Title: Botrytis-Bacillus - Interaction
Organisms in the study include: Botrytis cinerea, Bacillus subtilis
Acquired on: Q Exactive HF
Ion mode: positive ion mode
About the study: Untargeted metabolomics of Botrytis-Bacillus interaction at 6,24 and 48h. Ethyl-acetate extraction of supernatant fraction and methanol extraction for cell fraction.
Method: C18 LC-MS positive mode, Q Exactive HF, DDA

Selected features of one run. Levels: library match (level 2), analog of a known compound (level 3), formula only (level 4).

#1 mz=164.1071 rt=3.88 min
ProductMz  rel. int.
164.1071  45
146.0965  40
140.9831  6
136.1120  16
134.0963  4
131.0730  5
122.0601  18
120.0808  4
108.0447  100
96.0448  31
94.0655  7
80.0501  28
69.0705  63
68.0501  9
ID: Ion formula C10H14NO+; adduct and structure open. (p = 1.00).
Fragment ions: 68.0501: C4H6N+; 69.0705: C5H9+; 80.0501: C5H6N+; 94.0655: C6H8N+; 96.0448: C5H6NO+; 108.0447: C6H6NO+; 120.0808: C8H10N+; 122.0601: C7H8NO+; 136.1120: C9H14N+; 146.0965: C10H12N+; 164.1071: C10H14NO+ (precursor)

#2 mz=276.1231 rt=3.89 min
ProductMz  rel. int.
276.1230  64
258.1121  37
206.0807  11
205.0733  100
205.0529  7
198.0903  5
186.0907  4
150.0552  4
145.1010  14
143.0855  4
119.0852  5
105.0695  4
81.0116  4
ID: Ion C15H18NO4+, likely [M+H]+ of C15H17NO4; structure open. Class: Quinolines and derivatives. (p = 0.87).
Fragment ions: 119.0852: C9H11+; 145.1010: C11H13+; 205.0733: C11H11NO3+•; 206.0807: C11H12NO3+; 258.1121: C15H16NO3+; 276.1230: C15H18NO4+ (precursor)

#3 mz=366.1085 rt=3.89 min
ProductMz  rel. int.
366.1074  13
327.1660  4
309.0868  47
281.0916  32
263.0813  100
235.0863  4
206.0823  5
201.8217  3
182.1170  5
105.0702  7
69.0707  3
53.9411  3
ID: Ion C19H16N3O5+, likely [M+H]+ of C19H15N3O5; structure open. (p = 0.98).
Fragment ions: 105.0702: C8H9+; 206.0823: C11H12NO3+; 235.0863: C15H11N2O+; 263.0813: C16H11N2O2+; 281.0916: C16H13N2O3+; 309.0868: C17H13N2O4+; 366.1074: C19H16N3O5+ (precursor)
Structure candidates for C19H15N3O5 [M+H]+, most likely first: O=C(O)CNC(=O)c1cc2c([nH]c3ccccc32)c(-c2ccc(CO)o2)n1 (in silico), p=0.18; other, p=0.82

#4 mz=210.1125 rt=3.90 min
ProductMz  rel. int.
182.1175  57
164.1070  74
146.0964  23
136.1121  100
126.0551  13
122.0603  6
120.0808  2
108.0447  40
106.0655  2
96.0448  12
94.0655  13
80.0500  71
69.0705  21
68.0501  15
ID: Ion C11H16NO3+, likely [M+H]+ of C11H15NO3; structure open. Class: Carboxylic acids and derivatives. (p = 1.00).
Fragment ions: 68.0501: C4H6N+; 69.0705: C5H9+; 80.0500: C5H6N+; 94.0655: C6H8N+; 96.0448: C5H6NO+; 108.0447: C6H6NO+; 122.0603: C7H8NO+; 126.0551: C6H8NO2+; 136.1121: C9H14N+; 146.0964: C10H12N+; 164.1070: C10H14NO+; 182.1175: C10H16NO2+
Structure candidates for C11H15NO3 [M+H]+, most likely first: 2-(2-formylpyrrol-1-yl)-4-methylpentanoic acid, CC(C)CC(C(=O)O)n1cccc1C=O, p=0.24; 2-(2-formylpyrrol-1-yl)-3-methylpentanoic acid, CCC(C)C(C(=O)O)n1cccc1C=O, p=0.15; 6-(5-formyl-1H-pyrrol-2-yl)hexanoic acid, O=Cc1ccc(CCCCCC(=O)O)[nH]1, p=0.05; other, p=0.56

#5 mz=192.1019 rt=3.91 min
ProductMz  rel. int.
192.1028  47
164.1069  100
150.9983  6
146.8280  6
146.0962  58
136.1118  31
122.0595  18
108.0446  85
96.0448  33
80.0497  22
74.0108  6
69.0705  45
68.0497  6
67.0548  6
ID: Ion formula C11H14NO2+; adduct and structure open. (p = 1.00).
Fragment ions: 67.0548: C5H7+; 68.0497: C4H6N+; 69.0705: C5H9+; 80.0497: C5H6N+; 96.0448: C5H6NO+; 108.0446: C6H6NO+; 122.0595: C7H8NO+; 136.1118: C9H14N+; 146.0962: C10H12N+; 164.1069: C10H14NO+; 192.1028: C11H14NO2+ (precursor)

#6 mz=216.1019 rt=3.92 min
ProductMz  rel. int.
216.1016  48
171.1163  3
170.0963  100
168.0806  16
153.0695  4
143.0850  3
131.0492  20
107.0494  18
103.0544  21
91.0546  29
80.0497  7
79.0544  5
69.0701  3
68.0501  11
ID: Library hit: 3-phenyl-2-pyrrolylpropanoic acid; C13H13NO2; [M+H]+; c1ccccc1CC(C(=O)O)n1cccc1. Belongs to Phenylpropanoids and polyketides > Phenylpropanoic acids.
Fragment ions: 68.0501: C4H6N+ (piece *n1cccc1); 79.0544: C6H7+ (piece *c1ccccc1); 80.0497: C5H6N+; 91.0546: C7H7+ benzyl/tropylium; 103.0544: C8H7+; 107.0494: C7H7O+; 131.0492: C9H7O+; 143.0850: C11H11+; 153.0695: C12H9+; 168.0806: C12H10N+; 170.0963: C12H12N+; 216.1016: C13H14NO2+ (precursor)

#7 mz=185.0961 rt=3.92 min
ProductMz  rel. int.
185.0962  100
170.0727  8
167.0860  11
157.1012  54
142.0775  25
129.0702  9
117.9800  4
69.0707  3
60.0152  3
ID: Ion formula C13H13O+; adduct and structure open. (p = 1.00).
Fragment ions: 69.0707: C5H9+; 129.0702: C10H9+; 142.0775: C11H10+•; 157.1012: C12H13+; 167.0860: C13H11+; 170.0727: C12H10O+•; 185.0962: C13H13O+ (precursor)

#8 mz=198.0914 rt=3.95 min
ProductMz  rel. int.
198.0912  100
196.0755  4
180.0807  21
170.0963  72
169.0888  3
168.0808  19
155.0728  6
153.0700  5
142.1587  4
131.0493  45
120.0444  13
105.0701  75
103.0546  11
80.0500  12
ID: Ion formula C13H12NO+; adduct and structure open. (p = 0.99).
Fragment ions: 80.0500: C5H6N+; 103.0546: C8H7+; 105.0701: C8H9+; 120.0444: C7H6NO+; 131.0493: C9H7O+; 153.0700: C12H9+; 168.0808: C12H10N+; 170.0963: C12H12N+; 180.0807: C13H10N+; 198.0912: C13H12NO+ (precursor)

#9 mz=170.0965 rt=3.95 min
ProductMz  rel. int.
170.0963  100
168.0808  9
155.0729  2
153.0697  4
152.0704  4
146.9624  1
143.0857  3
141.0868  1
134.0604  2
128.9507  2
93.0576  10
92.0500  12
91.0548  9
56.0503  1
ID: Ion formula C12H12N+; adduct and structure open. May be an in-source fragment. (p = 1.00).
Fragment ions: 56.0503: C3H6N+; 91.0548: C7H7+; 92.0500: C6H6N+; 93.0576: C6H7N+•; 143.0857: C11H11+; 153.0697: C12H9+; 155.0729: C11H9N+•; 170.0963: C12H12N+ (precursor)

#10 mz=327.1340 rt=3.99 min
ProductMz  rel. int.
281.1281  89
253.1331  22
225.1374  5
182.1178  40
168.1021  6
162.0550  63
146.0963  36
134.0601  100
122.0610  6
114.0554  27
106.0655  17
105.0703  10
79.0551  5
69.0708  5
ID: Ion C18H19N2O4+, likely [M+H]+ of C18H18N2O4; structure open. Class: Carboxylic acids and derivatives. (p = 0.87).
Fragment ions: 69.0708: C5H9+; 79.0551: C6H7+; 105.0703: C8H9+; 106.0655: C7H8N+; 114.0554: C5H8NO2+; 122.0610: C7H8NO+; 134.0601: C8H8NO+; 146.0963: C10H12N+; 162.0550: C9H8NO2+; 168.1021: C9H14NO2+; 253.1331: C16H17N2O+; 281.1281: C17H17N2O2+

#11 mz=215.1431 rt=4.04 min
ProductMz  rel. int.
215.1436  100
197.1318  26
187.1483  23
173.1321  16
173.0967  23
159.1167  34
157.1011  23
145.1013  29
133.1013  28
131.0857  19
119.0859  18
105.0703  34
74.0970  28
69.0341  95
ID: Ion formula C15H19O+; adduct and structure open. (p = 1.00).
Fragment ions: 69.0341: C4H5O+; 105.0703: C8H9+; 119.0859: C9H11+; 131.0857: C10H11+; 133.1013: C10H13+; 145.1013: C11H13+; 157.1011: C12H13+; 159.1167: C12H15+; 173.0967: C12H13O+; 173.1321: C13H17+; 187.1483: C14H19+; 215.1436: C15H19O+ (precursor)

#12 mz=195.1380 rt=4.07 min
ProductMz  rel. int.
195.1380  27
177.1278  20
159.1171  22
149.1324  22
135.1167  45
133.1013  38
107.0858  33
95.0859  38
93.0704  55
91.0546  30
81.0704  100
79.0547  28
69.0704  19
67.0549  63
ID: Ion formula C12H19O2+; adduct and structure open. (p = 1.00).
Fragment ions: 67.0549: C5H7+; 69.0704: C5H9+; 79.0547: C6H7+; 81.0704: C6H9+; 91.0546: C7H7+; 93.0704: C7H9+; 95.0859: C7H11+; 107.0858: C8H11+; 133.1013: C10H13+; 135.1167: C10H15+; 149.1324: C11H17+; 159.1171: C12H15+; 177.1278: C12H17O+; 195.1380: C12H19O2+ (precursor)

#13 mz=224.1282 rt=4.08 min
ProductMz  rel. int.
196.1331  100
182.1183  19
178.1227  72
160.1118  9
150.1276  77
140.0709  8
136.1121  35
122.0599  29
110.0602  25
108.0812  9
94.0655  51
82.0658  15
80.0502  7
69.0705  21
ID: Ion formula C12H18NO3+; adduct and structure open. Class: Carboxylic acids and derivatives. (p = 1.00).
Fragment ions: 69.0705: C5H9+; 80.0502: C5H6N+; 82.0658: C5H8N+; 94.0655: C6H8N+; 108.0812: C7H10N+; 110.0602: C6H8NO+; 122.0599: C7H8NO+; 136.1121: C9H14N+; 140.0709: C7H10NO2+; 150.1276: C10H16N+; 160.1118: C11H14N+; 178.1227: C11H16NO+; 182.1183: C10H16NO2+; 196.1331: C11H18NO2+

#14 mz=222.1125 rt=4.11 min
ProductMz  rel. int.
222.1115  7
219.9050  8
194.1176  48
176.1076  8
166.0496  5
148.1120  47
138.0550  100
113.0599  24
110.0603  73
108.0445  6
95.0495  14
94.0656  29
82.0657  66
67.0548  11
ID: Ion C12H16NO3+, likely [M+H]+ of C12H15NO3; structure open. (p = 0.80).
Fragment ions: 67.0548: C5H7+; 82.0657: C5H8N+; 94.0656: C6H8N+; 95.0495: C6H7O+; 108.0445: C6H6NO+; 110.0603: C6H8NO+; 113.0599: C6H9O2+; 138.0550: C7H8NO2+; 148.1120: C10H14N+; 166.0496: C8H8NO3+; 176.1076: C11H14NO+; 194.1176: C11H16NO2+; 222.1115: C12H16NO3+ (precursor)
Structure candidates for C12H15NO3 [M+H]+, most likely first: CCC(C)C1C(=O)OCc2ccc(C=O)n21, p=0.24; Cc1ccc(C=O)n1C1C(=O)OC(C)C1C (in silico), p=0.03; other, p=0.73

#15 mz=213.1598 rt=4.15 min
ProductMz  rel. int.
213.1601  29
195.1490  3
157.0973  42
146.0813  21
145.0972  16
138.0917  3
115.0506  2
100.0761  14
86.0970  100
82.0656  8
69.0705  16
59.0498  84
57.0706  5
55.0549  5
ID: Ion formula C11H21N2O2+; adduct and structure open. (p = 0.97).
Fragment ions: 55.0549: C4H7+; 57.0706: C4H9+; 59.0498: C3H7O+; 69.0705: C5H9+; 82.0656: C5H8N+; 86.0970: C5H12N+; 100.0761: C5H10NO+; 145.0972: C6H13N2O2+; 157.0973: C7H13N2O2+; 213.1601: C11H21N2O2+ (precursor)

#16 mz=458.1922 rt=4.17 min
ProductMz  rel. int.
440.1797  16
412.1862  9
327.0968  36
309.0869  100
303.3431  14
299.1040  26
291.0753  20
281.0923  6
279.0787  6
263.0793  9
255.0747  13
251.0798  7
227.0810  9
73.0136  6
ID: Ion C23H28N3O7+, likely [M+H]+ of C23H27N3O7; structure open. (p = 0.94).
Fragment ions: 227.0810: C13H11N2O2+; 255.0747: C11H13NO6+•; 281.0923: C16H13N2O3+; 291.0753: C14H13NO6+•; 299.1040: C16H15N2O4+; 309.0869: C17H13N2O4+; 412.1862: C22H26N3O5+

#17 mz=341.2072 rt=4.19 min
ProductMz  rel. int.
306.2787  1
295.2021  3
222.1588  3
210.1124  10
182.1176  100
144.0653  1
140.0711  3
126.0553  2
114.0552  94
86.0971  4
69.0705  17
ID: Ion C17H29N2O5+, likely [M+H]+ of C17H28N2O5; structure open. Class: Carboxylic acids and derivatives. (p = 0.90).
Fragment ions: 69.0705: C5H9+; 86.0971: C5H12N+; 114.0552: C5H8NO2+; 182.1176: C10H16NO2+; 210.1124: C11H16NO3+

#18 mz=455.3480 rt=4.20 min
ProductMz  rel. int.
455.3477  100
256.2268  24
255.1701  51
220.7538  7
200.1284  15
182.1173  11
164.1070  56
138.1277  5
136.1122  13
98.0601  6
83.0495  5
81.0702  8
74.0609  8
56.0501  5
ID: Ion formula C25H47N2O5+; adduct and structure open. (p = 0.98).
Fragment ions: 56.0501: C3H6N+; 74.0609: C3H8NO+; 81.0702: C6H9+; 83.0495: C5H7O+; 98.0601: C5H8NO+; 136.1122: C9H14N+; 138.1277: C9H16N+; 164.1070: C10H14NO+; 182.1173: C10H16NO2+; 200.1284: C10H18NO3+; 255.1701: C13H23N2O3+; 256.2268: C15H30NO2+; 455.3477: C25H47N2O5+ (precursor)

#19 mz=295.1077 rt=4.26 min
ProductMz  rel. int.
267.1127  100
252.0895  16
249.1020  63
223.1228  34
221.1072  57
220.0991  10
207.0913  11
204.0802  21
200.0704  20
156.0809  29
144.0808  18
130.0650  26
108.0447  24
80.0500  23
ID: Ion C17H15N2O3+, likely [M+H]+ of C17H14N2O3; structure open. (p = 0.97).
Fragment ions: 80.0500: C5H6N+; 108.0447: C6H6NO+; 130.0650: C9H8N+; 144.0808: C10H10N+; 156.0809: C11H10N+; 200.0704: C12H10NO2+; 204.0802: C15H10N+; 207.0913: C14H11N2+; 221.1072: C15H13N2+; 223.1228: C15H15N2+; 249.1020: C16H13N2O+; 252.0895: C15H12N2O2+•; 267.1127: C16H15N2O2+
Structure candidates for C17H14N2O3 [M+H]+, most likely first: O=Cc1ccc2n1C(Cc1c[nH]c3ccccc13)C(=O)OC2, p=0.09; O=Cc1ccc2n1C(C(=O)O)Cc1c([nH]c3ccccc13)C2 (in silico), p=0.04; other, p=0.87

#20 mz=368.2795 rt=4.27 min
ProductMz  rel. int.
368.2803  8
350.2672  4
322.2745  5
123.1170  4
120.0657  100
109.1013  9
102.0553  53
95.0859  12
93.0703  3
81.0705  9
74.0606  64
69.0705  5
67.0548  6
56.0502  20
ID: Ion formula C21H38NO4+; adduct and structure open. Class: Carboxylic acids and derivatives. (p = 1.00).
Fragment ions: 56.0502: C3H6N+; 67.0548: C5H7+; 69.0705: C5H9+; 74.0606: C3H8NO+; 81.0705: C6H9+; 95.0859: C7H11+; 102.0553: C4H8NO2+; 109.1013: C8H13+; 120.0657: C4H10NO3+; 123.1170: C9H15+; 322.2745: C20H36NO2+; 368.2803: C21H38NO4+ (precursor)

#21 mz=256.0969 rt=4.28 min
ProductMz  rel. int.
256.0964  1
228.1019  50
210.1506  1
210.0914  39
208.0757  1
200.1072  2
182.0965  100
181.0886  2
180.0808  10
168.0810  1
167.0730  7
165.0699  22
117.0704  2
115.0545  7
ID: Ion C15H14NO3+, likely [M+H]+ of C15H13NO3; structure open. (p = 0.80).
Fragment ions: 115.0545: C9H7+; 165.0699: C13H9+; 180.0808: C13H10N+; 182.0965: C13H12N+; 210.0914: C14H12NO+; 228.1019: C14H14NO2+; 256.0964: C15H14NO3+ (precursor)
Structure candidates for C15H13NO3 [M+H]+, most likely first: O=Cc1ccc2n1C(Cc1ccccc1)C(=O)OC2, p=0.31; other, p=0.69

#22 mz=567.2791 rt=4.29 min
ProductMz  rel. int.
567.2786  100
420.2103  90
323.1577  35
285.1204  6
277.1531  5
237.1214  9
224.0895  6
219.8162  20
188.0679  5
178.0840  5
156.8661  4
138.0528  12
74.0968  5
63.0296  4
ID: Ion C28H40N4NaO7+, likely [M+Na]+ of C28H40N4O7; structure open. Class: Carboxylic acids and derivatives. (p = 0.97).
Fragment ions: 74.0968: C4H12N+; 138.0528: C5H9NNaO2+; 178.0840: C8H13NNaO2+; 224.0895: C9H15NNaO4+; 237.1214: C10H18N2NaO3+; 277.1531: C13H22N2NaO3+; 285.1204: C11H17N4O5+; 420.2103: C19H31N3NaO6+; 567.2786: C28H40N4NaO7+ (precursor)

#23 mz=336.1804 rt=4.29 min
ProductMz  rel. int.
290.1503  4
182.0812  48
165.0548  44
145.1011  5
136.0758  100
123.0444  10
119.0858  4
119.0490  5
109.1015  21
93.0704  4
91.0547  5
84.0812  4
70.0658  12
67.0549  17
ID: Ion C18H26NO5+, likely [M+H]+ of C18H25NO5; structure open. Class: Carboxylic acids and derivatives. (p = 0.97).
Fragment ions: 67.0549: C5H7+; 70.0658: C4H8N+; 91.0547: C7H7+; 93.0704: C7H9+; 109.1015: C8H13+; 119.0490: C8H7O+; 119.0858: C9H11+; 123.0444: C7H7O2+; 136.0758: C8H10NO+; 145.1011: C11H13+; 165.0548: C9H9O3+; 182.0812: C9H12NO3+
Structure candidates for C18H25NO5 [M+H]+, most likely first: 3-(4-hydroxyphenyl)-2-(3-oxononanoylamino)propanoic acid, CCCCCCC(=O)CC(=O)NC(Cc1ccc(O)cc1)C(=O)O, p=0.19; CC(=O)CCCCCCC(=O)NC(Cc1ccc(O)cc1)C(=O)O (in silico), p=0.09; other, p=0.72

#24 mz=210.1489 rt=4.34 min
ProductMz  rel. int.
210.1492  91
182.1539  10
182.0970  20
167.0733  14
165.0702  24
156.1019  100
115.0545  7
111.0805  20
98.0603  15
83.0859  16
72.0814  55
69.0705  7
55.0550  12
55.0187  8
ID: Ion formula C12H20NO2+; adduct and structure open. (p = 0.99).
Fragment ions: 55.0187: C3H3O+; 55.0550: C4H7+; 69.0705: C5H9+; 72.0814: C4H10N+; 83.0859: C6H11+; 98.0603: C5H8NO+; 111.0805: C7H11O+; 115.0545: C9H7+; 156.1019: C8H14NO2+; 182.1539: C11H20NO+; 210.1492: C12H20NO2+ (precursor)

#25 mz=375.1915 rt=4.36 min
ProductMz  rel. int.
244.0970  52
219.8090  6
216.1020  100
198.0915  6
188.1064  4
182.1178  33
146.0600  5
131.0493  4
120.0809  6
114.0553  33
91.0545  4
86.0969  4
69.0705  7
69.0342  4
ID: Ion C20H27N2O5+, likely [M+H]+ of C20H26N2O5; structure open. Class: Carboxylic acids and derivatives. (p = 0.82).
Fragment ions: 69.0705: C5H9+; 91.0545: C7H7+; 114.0553: C5H8NO2+; 120.0809: C8H10N+; 131.0493: C9H7O+; 146.0600: C9H8NO+; 182.1178: C10H16NO2+; 198.0915: C13H12NO+; 216.1020: C13H14NO2+; 244.0970: C14H14NO3+

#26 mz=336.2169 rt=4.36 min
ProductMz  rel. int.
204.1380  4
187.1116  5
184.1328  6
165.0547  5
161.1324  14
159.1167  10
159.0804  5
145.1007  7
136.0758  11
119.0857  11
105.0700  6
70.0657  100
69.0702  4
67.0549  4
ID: Ion formula C19H30NO4+; adduct and structure open. (p = 0.95).
Fragment ions: 67.0549: C5H7+; 69.0702: C5H9+; 70.0657: C4H8N+; 105.0700: C8H9+; 119.0857: C9H11+; 136.0758: C8H10NO+; 145.1007: C11H13+; 159.0804: C11H11O+; 159.1167: C12H15+; 161.1324: C12H17+; 165.0547: C9H9O3+; 184.1328: C10H18NO2+; 187.1116: C13H15O+; 204.1380: C13H18NO+

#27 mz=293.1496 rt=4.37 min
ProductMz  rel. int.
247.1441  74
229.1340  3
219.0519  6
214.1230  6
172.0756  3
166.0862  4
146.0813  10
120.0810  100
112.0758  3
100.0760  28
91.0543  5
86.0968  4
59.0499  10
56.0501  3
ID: Ion C15H21N2O4+, likely [M+H]+ of C15H20N2O4; structure open. Class: Carboxylic acids and derivatives. (p = 0.98).
Fragment ions: 59.0499: C3H7O+; 91.0543: C7H7+; 100.0760: C5H10NO+; 120.0810: C8H10N+; 146.0813: C6H12NO3+; 166.0862: C9H12NO2+; 214.1230: C14H16NO+; 247.1441: C14H19N2O2+
Structure candidates for C15H20N2O4 [M+H]+, most likely first: CC(C)CC(=NO)C(=O)NC(Cc1ccccc1)C(=O)O, p=0.21; other, p=0.79

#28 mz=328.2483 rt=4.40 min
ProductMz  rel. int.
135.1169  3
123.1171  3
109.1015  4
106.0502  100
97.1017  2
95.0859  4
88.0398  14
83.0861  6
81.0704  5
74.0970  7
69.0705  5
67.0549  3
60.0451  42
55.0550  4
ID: Ion C18H34NO4+, likely [M+H]+ of C18H33NO4; structure open. Class: Carboxylic acids and derivatives. (p = 0.93).
Fragment ions: 60.0451: C2H6NO+; 69.0705: C5H9+; 74.0970: C4H12N+; 81.0704: C6H9+; 83.0861: C6H11+; 88.0398: C3H6NO2+; 106.0502: C3H8NO3+; 109.1015: C8H13+

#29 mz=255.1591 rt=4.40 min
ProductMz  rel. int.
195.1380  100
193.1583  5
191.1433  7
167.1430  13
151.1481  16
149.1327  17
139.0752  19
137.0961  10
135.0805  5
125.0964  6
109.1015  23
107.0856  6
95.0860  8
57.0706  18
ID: Ion formula C14H23O4+; adduct and structure open. (p = 0.99).
Fragment ions: 57.0706: C4H9+; 95.0860: C7H11+; 107.0856: C8H11+; 109.1015: C8H13+; 125.0964: C8H13O+; 135.0805: C9H11O+; 137.0961: C9H13O+; 139.0752: C8H11O2+; 149.1327: C11H17+; 151.1481: C11H19+; 167.1430: C11H19O+; 191.1433: C13H19O+; 193.1583: C13H21O+; 195.1380: C12H19O2+

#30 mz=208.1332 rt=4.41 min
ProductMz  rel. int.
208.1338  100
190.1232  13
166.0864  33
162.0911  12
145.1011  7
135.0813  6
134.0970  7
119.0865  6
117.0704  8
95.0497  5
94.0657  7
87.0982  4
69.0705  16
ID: Ion formula C12H18NO2+; adduct and structure open. Class: Benzene and substituted derivatives. (p = 1.00).
Fragment ions: 69.0705: C5H9+; 94.0657: C6H8N+; 95.0497: C6H7O+; 117.0704: C9H9+; 119.0865: C9H11+; 134.0970: C9H12N+; 135.0813: C9H11O+; 145.1011: C11H13+; 162.0911: C10H12NO+; 166.0864: C9H12NO2+; 190.1232: C12H16NO+; 208.1338: C12H18NO2+ (precursor)

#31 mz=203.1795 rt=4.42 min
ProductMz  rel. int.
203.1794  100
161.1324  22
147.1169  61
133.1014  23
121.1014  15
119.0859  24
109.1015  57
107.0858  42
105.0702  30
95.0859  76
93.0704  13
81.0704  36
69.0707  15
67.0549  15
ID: Ion formula C15H23+; adduct and structure open. (p = 1.00).
Fragment ions: 67.0549: C5H7+; 69.0707: C5H9+; 81.0704: C6H9+; 93.0704: C7H9+; 95.0859: C7H11+; 105.0702: C8H9+; 107.0858: C8H11+; 109.1015: C8H13+; 119.0859: C9H11+; 121.1014: C9H13+; 133.1014: C10H13+; 147.1169: C11H15+; 161.1324: C12H17+; 203.1794: C15H23+ (precursor)

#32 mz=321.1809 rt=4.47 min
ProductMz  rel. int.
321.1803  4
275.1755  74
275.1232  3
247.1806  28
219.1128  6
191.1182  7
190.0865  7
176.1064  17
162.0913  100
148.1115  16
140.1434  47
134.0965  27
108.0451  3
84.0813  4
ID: Ion C17H25N2O4+, likely [M+H]+ of C17H24N2O4; structure open. Class: Carboxylic acids and derivatives. (p = 0.92).
Fragment ions: 134.0965: C9H12N+; 140.1434: C9H18N+; 148.1115: C10H14N+; 162.0913: C10H12NO+; 176.1064: C11H14NO+; 190.0865: C11H12NO2+; 191.1182: C11H15N2O+; 219.1128: C12H15N2O2+; 247.1806: C15H23N2O+; 275.1755: C16H23N2O2+; 321.1803: C17H25N2O4+ (precursor)

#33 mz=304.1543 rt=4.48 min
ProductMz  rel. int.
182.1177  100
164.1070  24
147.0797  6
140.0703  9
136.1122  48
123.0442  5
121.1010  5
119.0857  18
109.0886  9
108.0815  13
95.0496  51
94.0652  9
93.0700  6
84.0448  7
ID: Ion formula C17H22NO4+; adduct and structure open. (p = 1.00).
Fragment ions: 84.0448: C4H6NO+; 93.0700: C7H9+; 94.0652: C6H8N+; 95.0496: C6H7O+; 108.0815: C7H10N+; 119.0857: C9H11+; 121.1010: C9H13+; 123.0442: C7H7O2+; 136.1122: C9H14N+; 140.0703: C7H10NO2+; 164.1070: C10H14NO+; 182.1177: C10H16NO2+
